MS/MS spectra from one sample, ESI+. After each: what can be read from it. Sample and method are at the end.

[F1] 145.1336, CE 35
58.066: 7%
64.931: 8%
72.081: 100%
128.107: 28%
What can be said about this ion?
Ion C7H17N2O+, likely [M+H]+ of C7H16N2O; structure open. RT 8.1 min.
Peak assignments: 128.107: C7H14NO+ loss of NH3 | 72.081: C4H10N+ loss of C3H7NO | 58.066: C3H8N+ loss of C4H9NO
Structure candidates for C7H16N2O [M+H]+, most likely first: N-(4-aminobutyl)propanamide, CCC(=O)NCCCCN (in silico) (0.10) | 2-amino-N,N,3-trimethylbutanamide, CC(C)C(N)C(=O)N(C)C (0.05) | 2-amino-N,N-dimethylpentanamide, CCCC(N)C(=O)N(C)C (0.04) | something else (0.81)

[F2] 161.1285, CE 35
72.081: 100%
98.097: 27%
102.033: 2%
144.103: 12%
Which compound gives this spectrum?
The ion is C7H17N2O2+. RT 8.3 min.
Peak assignments: 144.103: C7H14NO2+ loss of NH3 | 98.097: C6H12N+ loss of CH5NO2 | 72.081: C4H10N+ loss of C3H7NO2

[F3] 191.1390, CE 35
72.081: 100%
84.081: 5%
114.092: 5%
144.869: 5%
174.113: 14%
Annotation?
The ion is C8H19N2O3+. RT 8.6 min.
Peak assignments: 174.113: C8H16NO3+ loss of NH3 | 114.092: C6H12NO+ loss of C2H7NO2 | 84.081: C5H10N+ | 72.081: C4H10N+

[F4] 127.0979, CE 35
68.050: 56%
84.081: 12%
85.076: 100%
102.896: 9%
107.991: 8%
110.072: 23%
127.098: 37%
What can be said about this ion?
Ion C5H11N4+, likely [M+H]+ of C5H10N4; structure open. RT 8.6 min.
Peak assignments: 127.098: precursor | 110.072: C5H8N3+ loss of NH3 | 85.076: C4H9N2+ loss of CH2N2 | 68.050: C4H6N+ loss of CH5N3
Structure candidates for C5H10N4 [M+H]+, most likely first: 2-(3-cyanopropyl)guanidine, N#CCCCN=C(N)N (0.32) | 5-methyl-4,5-dihydropyrimidine-2,6-diamine, CC1CN=C(N)N=C1N (0.05) | 5,5-dimethyl-2H-1,2,4-triazin-3-amine, CC1(C)C=NNC(N)=N1 (0.04) | N=C(N)N1CCCC1=N (in silico) (0.03) | something else (0.56)

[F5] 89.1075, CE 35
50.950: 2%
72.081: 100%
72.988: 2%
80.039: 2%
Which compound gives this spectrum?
Ion C4H13N2+, likely [M+H]+ of C4H12N2; structure open. Class: Organonitrogen compounds. RT 9.4 min.
Peak assignments: 72.081: C4H10N+ loss of NH3
Structure candidates for C4H12N2 [M+H]+, most likely first: Putrescine, NCCCCN (0.08) | 1,1-Dimethylethylenediamine, CN(C)CCN (0.05) | N-Ethylethylenediamine, CCNCCN (0.05) | 3-aminopropyl(methanidyl)azanium, [CH2-][NH2+]CCCN (0.04) | something else (0.78)

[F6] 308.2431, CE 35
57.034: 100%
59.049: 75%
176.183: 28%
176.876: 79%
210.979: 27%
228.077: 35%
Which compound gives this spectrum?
The ion is C15H34NO5+. Another ion of the same compound would help confirm this. RT 18.9 min.
Peak assignments: 59.049: C3H7O+ | 57.034: C3H5O+

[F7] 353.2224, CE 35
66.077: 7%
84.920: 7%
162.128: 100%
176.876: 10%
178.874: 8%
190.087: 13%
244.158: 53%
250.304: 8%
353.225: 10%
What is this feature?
The ion is C22H29N2O2+. RT 19.8 min.
Peak assignments: 353.225: precursor | 244.158: C15H20N2O+• | 190.087: C11H12NO2+ | 162.128: C11H16N+

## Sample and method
Organism or sample type: Vibrio cholerae
MS platform: Thermo Fusion Orbitrap
Strain: N16961 background
Material: bacterial cells
Method: hilic pos
This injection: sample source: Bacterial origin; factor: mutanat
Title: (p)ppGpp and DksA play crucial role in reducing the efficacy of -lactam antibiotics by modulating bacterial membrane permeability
